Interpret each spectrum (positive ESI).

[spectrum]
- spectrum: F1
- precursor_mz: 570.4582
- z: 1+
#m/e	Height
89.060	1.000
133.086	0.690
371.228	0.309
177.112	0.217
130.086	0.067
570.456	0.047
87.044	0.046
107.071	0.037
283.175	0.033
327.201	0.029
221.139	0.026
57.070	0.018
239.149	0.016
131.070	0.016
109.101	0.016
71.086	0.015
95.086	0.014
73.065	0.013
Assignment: Ion C29H64NO9+, likely [M+NH4]+ of C29H60O9; structure open. Estimated probability 0.96. Retention 628 s.
Possible structures for C29H60O9 [M+NH4]+ (probability): CCCCCCCCCCCC(C)OCCOCCOCCOCCOCCOCCOCCOCCO (0.26); CCCCCCCCCCCCCOCCOCCOCCOCCOCCOCCOCCOCCO (0.14); CCCCCCCCCCC(CC)OCCOCCOCCOCCOCCOCCOCCOCCO (in silico) (0.04); CCCCCCC(CCCCCC)OCCOCCOCCOCCOCCOCCOCCOCCO (in silico) (0.03); none of these (0.53)
Fragment ions: 87.044 C4H7O2+; 89.060 C4H9O2+; 133.086 C6H13O3+; 177.112 C8H17O4+; 371.228 C16H35O9+; 570.456 C29H64NO9+ precursor

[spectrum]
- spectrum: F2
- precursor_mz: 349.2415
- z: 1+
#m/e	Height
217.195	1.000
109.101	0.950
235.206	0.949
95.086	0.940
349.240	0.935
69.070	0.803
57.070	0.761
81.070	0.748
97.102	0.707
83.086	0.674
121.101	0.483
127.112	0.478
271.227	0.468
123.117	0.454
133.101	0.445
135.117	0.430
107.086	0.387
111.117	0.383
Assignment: Ion C18H37O4S+; neutral C18H36O4S, RDBE 1; structure open. Retention 628 s.
Fragment ions: 57.070 C4H9+; 69.070 C5H9+; 81.070 C6H9+; 83.086 C6H11+; 95.086 C7H11+; 97.102 C7H13+; 107.086 C8H11+; 109.101 C8H13+; 111.117 C8H15+; 121.101 C9H13+; 123.117 C9H15+; 127.112 C8H15O+; 133.101 C10H13+; 135.117 C10H15+; 217.195 C16H25+; 235.206 C16H27O+; 271.227 C16H31O3+; 349.240 C18H37O4S+ precursor

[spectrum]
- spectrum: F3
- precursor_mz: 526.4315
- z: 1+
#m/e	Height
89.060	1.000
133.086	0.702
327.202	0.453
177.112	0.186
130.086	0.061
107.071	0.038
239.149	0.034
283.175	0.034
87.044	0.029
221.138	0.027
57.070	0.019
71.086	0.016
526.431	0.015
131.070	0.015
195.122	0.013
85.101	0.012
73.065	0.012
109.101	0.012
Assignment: Ion C27H60NO8+, likely [M+NH4]+ of C27H56O8; structure open. Estimated probability 0.99. Retention 629 s.
Possible structures for C27H56O8 [M+NH4]+ (probability): CCCCCCCCCCCCCOCCOCCOCCOCCOCCOCCOCCO (0.19); CCCCCCCCCCCC(C)OCCOCCOCCOCCOCCOCCOCCO (in silico) (0.10); none of these (0.71)
Fragment ions: 327.202 C14H31O8+; 526.431 C27H60NO8+ precursor

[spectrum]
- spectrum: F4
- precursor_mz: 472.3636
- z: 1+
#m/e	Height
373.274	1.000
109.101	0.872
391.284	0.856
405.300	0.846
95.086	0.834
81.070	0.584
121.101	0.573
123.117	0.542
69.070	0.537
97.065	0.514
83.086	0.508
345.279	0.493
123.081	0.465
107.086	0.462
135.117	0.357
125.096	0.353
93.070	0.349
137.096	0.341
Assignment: Ion C26H50NO6+, likely [M+NH4]+ of C26H46O6; structure open. Estimated probability 0.99. Retention 630 s.
Fragment ions: 69.070 C5H9+; 81.070 C6H9+; 83.086 C6H11+; 93.070 C7H9+; 95.086 C7H11+; 97.065 C6H9O+; 107.086 C8H11+; 109.101 C8H13+; 121.101 C9H13+; 123.117 C9H15+; 125.096 C8H13O+; 135.117 C10H15+; 137.096 C9H13O+; 345.279 C23H37O2+; 373.274 C24H37O3+; 391.284 C24H39O4+; 405.300 C25H41O4+

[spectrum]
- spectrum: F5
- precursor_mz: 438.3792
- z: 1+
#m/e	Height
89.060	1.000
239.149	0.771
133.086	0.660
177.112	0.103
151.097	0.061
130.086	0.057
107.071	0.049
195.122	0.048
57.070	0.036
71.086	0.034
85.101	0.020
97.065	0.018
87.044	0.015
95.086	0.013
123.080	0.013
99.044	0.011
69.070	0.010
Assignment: Ion C23H52NO6+, likely [M+NH4]+ of C23H48O6; structure open. Estimated probability 0.96. Retention 630 s.
Possible structures for C23H48O6 [M+NH4]+ (probability): 2-[2-[2-[2-(2-tridecoxyethoxy)ethoxy]ethoxy]ethoxy]ethanol, CCCCCCCCCCCCCOCCOCCOCCOCCOCCO (0.22); CCCCCCCCCCCC(C)OCCOCCOCCOCCOCCO (in silico) (0.05); none of these (0.73)
Fragment ions: 107.071 C4H11O3+; 151.097 C6H15O4+; 195.122 C8H19O5+; 239.149 C10H23O6+

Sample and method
Listed for the study as a whole: environmental samples, Synechococcus
Mass spectrometer: Q Exactive
Method: positive mode, Q Exactive, MS2 DDA
Material: marine DOM extract with 5 ug/mL algae extract added
Title: DOM LCMS Interlab Ring Trial - Lab 2
